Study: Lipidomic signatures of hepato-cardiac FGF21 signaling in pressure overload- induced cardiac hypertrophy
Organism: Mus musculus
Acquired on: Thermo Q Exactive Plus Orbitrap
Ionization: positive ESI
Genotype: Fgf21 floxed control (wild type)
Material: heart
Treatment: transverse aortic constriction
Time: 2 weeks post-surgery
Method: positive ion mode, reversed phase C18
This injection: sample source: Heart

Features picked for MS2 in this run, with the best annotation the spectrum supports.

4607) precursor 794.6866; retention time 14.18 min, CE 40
m/z 264.2679[100%](C18H34N+) 82.0657[14%](C5H8N+) 614.6219[8%](C42H80NO+) 794.6848[8%](C48H92NO7+ (precursor)) 252.2679[7%](C17H34N+) 282.2782[6%](C18H36NO+) 67.0550[4%](C5H7+) 632.6337[3%] 81.0705[3%] 96.0812[3%] 79.0548[3%] 95.0860[3%] 616.6392[3%].
Annotation?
Ion C48H92NO7+, likely [M+H-H2O]+ of C48H93NO8; structure open.

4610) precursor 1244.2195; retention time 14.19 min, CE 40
m/z 264.2680[100%](C18H34N+) 604.6041[59%] 252.2686[12%](C17H34N+) 604.6843[11%] 495.2550[10%] 545.7791[10%] 1207.1973[10%] 370.7729[9%] 484.7956[9%] 106.0587[8%].
Best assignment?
Composition C80H159N2O6+; not identified further. Class: Sphingolipids.

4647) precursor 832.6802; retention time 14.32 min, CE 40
m/z 184.0731[100%] 86.0970[27%](C5H12N+) 124.9998[19%](C2H6O4P+) 60.0817[7%](C3H10N+) 185.0765[5%] 186.0780[4%] 71.0737[4%] 98.9846[3%].
Annotation?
Level 3: PC 39:0 | C47H94NO8P | [M+H]+.

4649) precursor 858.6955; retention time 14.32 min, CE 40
m/z 184.0731[100%] 86.0970[28%](C5H12N+) 124.9998[21%](C2H6O4P+) 60.0815[5%](C3H10N+) 98.9845[4%] 71.0735[3%].
Best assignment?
PC 41:1, C49H96NO8P, [M+H]+; phosphatidylcholine by its class-specific fragments. Sum composition; the individual chains are not resolved.

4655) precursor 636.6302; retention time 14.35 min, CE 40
m/z 264.2681[100%](C18H34N+) 82.0657[17%](C5H8N+) 618.6175[12%](C41H80NO2+ loss of H2O) 282.2785[10%](C18H36NO+) 252.2680[7%](C17H34N+) 79.0548[4%](C6H7+) 67.0550[4%](C5H7+) 81.0705[4%] 93.0704[4%] 250.2520[4%] 96.0811[4%] 56.0503[3%] 95.0860[3%] 600.6074[3%].
Annotation?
Head-group and chain ions give ceramide: Cer 18:1;O2/23:0, C41H81NO3, [M+H]+.

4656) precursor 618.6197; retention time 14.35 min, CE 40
m/z 264.2680[100%](C18H34N+) 82.0657[18%](C5H8N+) 282.2784[10%](C18H36NO+) 618.6183[9%](C41H80NO2+ (precursor)) 252.2679[8%](C17H34N+) 67.0550[5%](C5H7+) 250.2523[5%](C17H32N+) 96.0812[4%] 56.0504[4%] 79.0549[4%] 81.0705[4%] 95.0859[3%].
What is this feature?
Cer 18:1;O2/23:0, C41H81NO3, [M+H-H2O]+; ceramide by its class-specific fragments. Double-bond positions are not determined.

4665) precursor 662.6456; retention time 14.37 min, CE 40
m/z 264.2680[100%](C18H34N+) 82.0657[21%](C5H8N+) 278.2841[13%](C19H36N+) 644.6340[10%](C43H82NO2+ loss of H2O) 262.2527[10%](C18H32N+) 282.2785[8%](C18H36NO+) 252.2688[7%](C17H34N+) 81.0706[6%](C6H9+) 56.0503[5%](C3H6N+) 67.0549[5%](C5H7+) 79.0547[5%](C6H7+) 96.0812[5%](C6H10N+) 95.0860[4%] 88.1125[3%] 93.0702[3%] 69.0705[3%].
Which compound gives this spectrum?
Lipid: Cer 18:1;O2/25:1 (C43H83NO3, [M+H]+). Double-bond positions are not determined.

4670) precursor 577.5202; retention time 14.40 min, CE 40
m/z 577.5180[100%](C37H69O4+ (precursor)) 95.0859[39%](C7H11+) 81.0705[34%](C6H9+) 67.0550[32%](C5H7+) 57.0707[30%](C4H9+) 69.0706[26%](C5H9+) 55.0551[23%](C4H7+) 83.0860[22%](C6H11+) 109.1014[17%](C8H13+) 71.0863[16%](C5H11+) 97.1016[12%](C7H13+) 85.1016[9%](C6H13+) 93.0703[9%](C7H9+) 79.0547[8%](C6H7+) 265.2525[8%](C18H33O+) 239.2368[7%](C16H31O+) 123.1170[6%](C9H15+) 121.1013[5%](C9H13+).
What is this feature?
Composition C37H69O4+; not identified further. Class: Glycerolipids.

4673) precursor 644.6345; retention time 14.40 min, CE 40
m/z 264.2681[100%](C18H34N+) 262.2525[62%](C18H32N+) 82.0657[31%](C5H8N+) 278.2836[14%](C19H36N+) 644.6328[12%](C43H82NO2+ (precursor)) 282.2785[11%](C18H36NO+) 67.0550[8%](C5H7+) 252.2680[7%](C17H34N+) 96.0810[7%](C6H10N+) 81.0704[6%](C6H9+) 280.2624[5%] 626.6184[5%] 79.0548[5%](C6H7+) 56.0503[5%](C3H6N+) 88.1125[5%](C5H14N+) 95.0860[5%](C7H11+) 250.2518[5%] 93.0702[5%](C7H9+).
What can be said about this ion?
Lipid: Cer 43:2;O2 (C43H83NO3, [M+H-H2O]+).

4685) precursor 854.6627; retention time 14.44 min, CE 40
m/z 713.6427[100%](C47H85O4+) 60.0816[40%](C3H10N+) 81.0705[18%](C6H9+) 67.0550[18%](C5H7+) 93.0703[16%](C7H9+) 95.0860[16%](C7H11+) 79.0547[11%](C6H7+) 184.0734[9%] 91.0549[9%](C7H7+) 107.0856[8%](C8H11+) 71.0862[8%](C5H11+) 88.1125[7%](C5H14N+) 69.0705[6%](C5H9+) 121.1012[5%](C9H13+) 85.1016[5%](C6H13+) 109.1014[4%](C8H13+) 97.1015[4%] 169.9763[4%].
What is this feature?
Composition C49H93NO8P+; not identified further. Class: Glycerophospholipids.

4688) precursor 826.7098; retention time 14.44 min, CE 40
m/z 264.2680[100%](C18H34N+) 646.6483[18%](C43H84NO2+) 82.0657[15%](C5H8N+) 81.0705[10%](C6H9+) 88.1126[9%](C5H14N+) 808.6973[9%] 252.2679[8%](C17H34N+) 628.6374[8%](C43H82NO+) 278.2841[7%](C19H36N+) 282.2777[7%] 184.0731[7%] 79.0548[6%](C6H7+) 69.0707[5%](C5H9+) 197.0806[5%](C10H13O4+) 93.0703[5%](C7H9+) 95.0860[5%](C7H11+) 67.0548[5%](C5H7+) 60.0816[4%].
Annotation?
HexCer 18:1;O2/25:0, C49H95NO8, [M+H]+; hexosylceramide by its class-specific fragments.

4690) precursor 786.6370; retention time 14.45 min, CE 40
m/z 184.0731[100%] 86.0970[27%](C5H12N+) 124.9999[21%](C2H6O4P+) 367.3200[19%](C23H43O3+) 395.3516[16%](C25H47O3+) 339.2882[12%](C21H39O3+) 69.0706[10%](C5H9+) 55.0552[10%](C4H7+) 81.0706[9%](C6H9+) 67.0550[8%](C5H7+) 420.3220[7%] 95.0858[6%](C7H11+) 83.0861[6%](C6H11+) 60.0817[6%](C3H10N+) 57.0707[5%](C4H9+) 97.1018[5%](C7H13+) 93.0704[4%](C7H9+) 109.1014[4%].
Which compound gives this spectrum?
Composition C45H89NO7P+; not identified further. Class: Glycerophospholipids.

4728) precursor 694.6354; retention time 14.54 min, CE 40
m/z 102.1281[100%] 88.1126[21%] 395.3500[16%] 339.2889[16%](C21H39O3+) 367.3206[15%](C23H43O3+) 69.0705[15%](C5H9+) 659.5963[15%](C43H79O4+ loss of H2O + NH3) 81.0704[13%](C6H9+) 60.0816[13%] 83.0860[10%](C6H11+) 57.0708[9%](C4H9+) 95.0860[9%](C7H11+) 310.3101[8%](C20H40NO+) 67.0551[7%](C5H7+) 59.0612[7%] 55.0550[6%](C4H7+) 93.0703[5%](C7H9+) 349.3135[4%].
Which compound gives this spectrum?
Composition C43H84NO5+; not identified further. Class: Glycerolipids.

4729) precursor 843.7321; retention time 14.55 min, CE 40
m/z 184.0731[100%] 86.0970[26%](C5H12N+) 124.9998[20%](C2H6O4P+) 60.0817[5%](C3H10N+) 98.9845[4%].
Best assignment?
Lipid: SM 44:1;O2 (C49H99N2O6P, [M+H]+). Sum composition; the individual chains are not resolved.

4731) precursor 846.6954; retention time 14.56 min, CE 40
m/z 184.0731[100%] 86.0970[26%](C5H12N+) 124.9999[17%](C2H6O4P+) 60.0816[5%](C3H10N+) 846.6891[3%](C48H97NO8P+ (precursor)) 71.0737[3%].
Best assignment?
Fragments are those of a phosphatidylcholine. Mass fits PC 40:0, C48H96NO8P, as [M+H]+.

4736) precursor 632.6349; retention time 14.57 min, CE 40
m/z 264.2679[100%](C18H34N+) 82.0657[17%](C5H8N+) 632.6326[10%](C42H82NO2+ (precursor)) 282.2784[10%](C18H36NO+) 252.2678[7%](C17H34N+) 96.0812[4%](C6H10N+) 79.0548[4%] 56.0503[4%] 67.0550[4%] 81.0704[3%].
Annotation?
ceramide; Cer 18:1;O2/24:0; C42H83NO3; [M+H-H2O]+. Double-bond positions are not determined.

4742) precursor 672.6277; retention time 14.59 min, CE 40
m/z 672.6253[100%](C42H83NNaO3+ (precursor)) 88.1126[27%](C5H14N+) 102.1282[7%](C6H16N+) 584.5833[6%] 89.0603[6%] 296.9873[6%] 356.7799[6%] 76.9773[5%] 315.3213[5%] 57.0701[4%](C4H9+) 104.0415[4%].
Which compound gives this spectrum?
[M+Na]+ of Cer 42:1;O2, C42H83NO3. This ion alone may not settle the call.

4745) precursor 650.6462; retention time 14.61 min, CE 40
m/z 264.2680[100%](C18H34N+) 82.0657[15%](C5H8N+) 282.2788[9%](C18H36NO+) 632.6341[8%](C42H82NO2+ loss of H2O) 252.2681[7%](C17H34N+) 67.0550[5%](C5H7+) 96.0811[4%](C6H10N+) 79.0548[4%] 56.0503[4%] 95.0860[3%] 614.6226[3%].
Annotation?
Head-group and chain ions give ceramide: Cer 18:1;O2/24:0, C42H83NO3, [M+H]+.

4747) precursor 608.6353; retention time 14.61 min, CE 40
m/z 268.2993[100%](C18H38N+) 590.6236[27%](C40H80NO+ loss of H2O) 340.3564[24%](C22H46NO+) 608.6347[15%](C40H82NO2+ (precursor)) 286.3102[14%](C18H40NO+) 69.0706[10%](C5H9+) 57.0708[10%](C4H9+) 55.0551[7%](C4H7+) 83.0861[5%](C6H11+) 97.1015[5%](C7H13+) 71.0861[4%] 88.1125[3%] 88.0761[3%].
What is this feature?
Ion C40H82NO2+, likely [M+H]+ of C40H81NO2; structure open.
Ranked candidates for C40H81NO2 [M+H]+: N-[(2S,3R)-3-hydroxyoctadecan-2-yl]docosanamide, CCCCCCCCCCCCCCCCCCCCCC(=O)NC(C)C(O)CCCCCCCCCCCCCCC 0.30 | other 0.70

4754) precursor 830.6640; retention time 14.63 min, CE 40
m/z 689.6436[100%](C45H85O4+) 184.0731[56%] 95.0860[19%](C7H11+) 81.0705[19%](C6H9+) 67.0550[15%](C5H7+) 86.0970[14%](C5H12N+) 69.0706[14%](C5H9+) 124.9998[11%](C2H6O4P+) 83.0861[11%](C6H11+) 71.0863[9%](C5H11+) 109.1014[8%](C8H13+) 93.0703[7%](C7H9+) 97.1016[6%](C7H13+) 121.1012[6%](C9H13+) 308.2947[6%](C20H38NO+) 85.1018[5%](C6H13+) 79.0548[5%](C6H7+) 60.0816[4%](C3H10N+).
What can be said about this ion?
Composition C47H93NO8P+; not identified further. Class: Glycerophospholipids.

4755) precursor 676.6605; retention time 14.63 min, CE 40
m/z 264.2679[100%](C18H34N+) 88.1126[38%](C5H14N+) 82.0657[22%](C5H8N+) 292.2992[22%](C20H38N+) 658.6468[11%] 282.2782[11%](C18H36NO+) 60.0452[7%](C2H6NO+) 67.0550[7%](C5H7+) 56.0502[6%](C3H6N+) 81.0706[5%](C6H9+) 252.2678[5%](C17H34N+) 262.2529[5%](C18H32N+) 69.0706[5%](C5H9+) 93.0702[4%](C7H9+) 57.0706[4%] 95.0859[4%] 55.0549[4%] 102.1281[4%].
Which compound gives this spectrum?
Lipid: Cer 18:1;O2/26:1 (C44H85NO3, [M+H]+). Double-bond positions are not determined.

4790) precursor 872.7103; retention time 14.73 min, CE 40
m/z 184.0731[100%] 86.0970[26%](C5H12N+) 124.9999[20%](C2H6O4P+) 98.9845[4%] 71.0736[3%] 872.7047[3%](C50H99NO8P+ (precursor)).
What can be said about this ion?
Fragments are those of a phosphatidylcholine. Mass fits PC 42:1, C50H98NO8P, as [M+H]+. Sum composition; the individual chains are not resolved.

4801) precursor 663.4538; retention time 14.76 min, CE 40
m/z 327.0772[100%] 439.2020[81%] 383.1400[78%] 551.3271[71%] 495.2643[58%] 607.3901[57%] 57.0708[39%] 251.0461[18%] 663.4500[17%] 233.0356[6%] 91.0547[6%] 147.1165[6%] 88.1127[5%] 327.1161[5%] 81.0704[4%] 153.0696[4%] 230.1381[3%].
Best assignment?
Not annotated.

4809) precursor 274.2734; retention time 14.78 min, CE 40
m/z 274.2742[100%](C16H36NO2+ (precursor)) 88.0762[13%] 70.0660[8%] 256.2624[5%] 57.0708[5%](C4H9+) 95.0860[5%](C7H11+) 106.0866[5%] 102.0919[4%] 69.0705[4%](C5H9+) 81.0705[3%](C6H9+) 71.0862[3%](C5H11+) 150.1358[3%] 110.1047[3%] 109.1016[2%](C8H13+) 218.1993[2%] 164.1515[2%] 108.0893[2%] 121.1009[2%](C9H13+).
Best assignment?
Composition C16H36NO2+; not identified further.

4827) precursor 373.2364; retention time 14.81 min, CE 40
m/z 197.0805[100%](C10H13O4+) 373.2365[32%](C23H33O4+ (precursor)) 81.0704[26%](C6H9+) 355.2260[16%](C23H31O3+ loss of H2O) 95.0859[15%](C7H11+) 123.1170[14%](C9H15+) 341.2103[14%](C22H29O3+ loss of CH4O) 154.0623[12%](C8H10O3+•) 109.1013[11%](C8H13+) 151.0751[10%](C9H11O2+) 67.0550[9%](C5H7+) 327.2315[9%](C22H31O2+ loss of CH2O2) 237.1110[9%] 181.0858[9%](C10H13O3+) 323.2001[9%](C22H27O2+ loss of CH6O2) 167.0700[8%](C9H11O3+) 107.0858[8%](C8H11+) 119.0859[7%](C9H11+).
Which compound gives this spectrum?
Composition C23H33O4+; not identified further.

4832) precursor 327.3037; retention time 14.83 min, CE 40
m/z 327.3035[100%](C24H39+ (precursor)) 95.0859[73%](C7H11+) 81.0704[45%](C6H9+) 109.1014[43%](C8H13+) 121.1012[33%](C9H13+) 107.0858[32%](C8H11+) 69.0707[30%](C5H9+) 93.0703[25%](C7H9+) 135.1167[23%](C10H15+) 123.1170[22%](C9H15+) 149.1320[22%](C11H17+) 67.0550[21%](C5H7+) 147.1165[19%](C11H15+) 119.0857[18%](C9H11+) 163.1476[18%](C12H19+) 177.1634[15%](C13H21+) 175.1478[15%](C13H19+) 105.0700[15%](C8H9+).
Which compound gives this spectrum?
Composition C24H39+; not identified further.

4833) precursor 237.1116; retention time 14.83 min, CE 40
m/z 237.1115[100%](C13H17O4+ (precursor)) 205.0855[48%](C12H13O3+ loss of CH4O) 190.0619[15%](C11H10O3+•) 173.0593[10%](C11H9O2+ loss of C2H8O2) 177.0909[10%](C11H13O2+ loss of C2H4O2) 145.0646[9%](C10H9O+ loss of C3H8O3) 121.0647[8%](C8H9O+) 149.0958[6%](C10H13O+ loss of C3H4O3) 117.0700[6%](C9H9+) 162.0673[6%](C10H10O2+•) 204.0781[5%](C12H12O3+•) 222.0881[5%] 207.0640[5%] 91.0546[4%](C7H7+) 195.1019[4%](C11H15O3+ loss of C2H2O) 159.0802[3%](C11H11O+ loss of C2H6O3) 180.0775[3%] 161.0592[3%](C10H9O2+ loss of C3H8O2).
What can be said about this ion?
Composition C13H17O4+; not identified further. Class: Benzopyrans.

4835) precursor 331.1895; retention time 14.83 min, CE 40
m/z 331.1896[100%](C20H27O4+ (precursor)) 197.0803[83%](C10H13O4+) 299.1637[42%](C19H23O3+ loss of CH4O) 313.1793[30%](C20H25O3+ loss of H2O) 95.0861[28%](C7H11+) 81.0704[23%](C6H9+) 109.1013[17%](C8H13+) 107.0858[16%](C8H11+) 181.0859[14%](C10H13O3+) 147.1166[14%](C11H15+) 267.1375[14%](C18H19O2+ loss of C2H8O2) 67.0549[14%](C5H7+) 191.0701[14%](C11H11O3+) 93.0702[13%](C7H9+) 281.1540[13%](C19H21O2+ loss of CH6O2) 225.0905[13%] 285.1839[12%] 221.0805[12%](C12H13O4+).
Annotation?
Composition C20H27O4+; not identified further.

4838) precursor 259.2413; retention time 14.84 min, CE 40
m/z 259.2414[100%](C19H31+ (precursor)) 95.0860[31%](C7H11+) 81.0704[27%](C6H9+) 109.1011[23%](C8H13+) 121.1012[23%](C9H13+) 149.1325[22%](C11H17+) 177.1633[21%](C13H21+ loss of C6H10) 69.0707[19%](C5H9+) 135.1166[18%](C10H15+) 107.0858[16%](C8H11+) 123.1170[15%](C9H15+) 203.1790[14%](C15H23+ loss of C4H8) 93.0705[14%](C7H9+) 67.0548[13%](C5H7+) 119.0855[12%](C9H11+) 189.1635[11%](C14H21+ loss of C5H10) 163.1478[10%](C12H19+ loss of C7H12) 55.0549[10%](C4H7+).
Which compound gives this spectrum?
Composition C19H31+; not identified further.
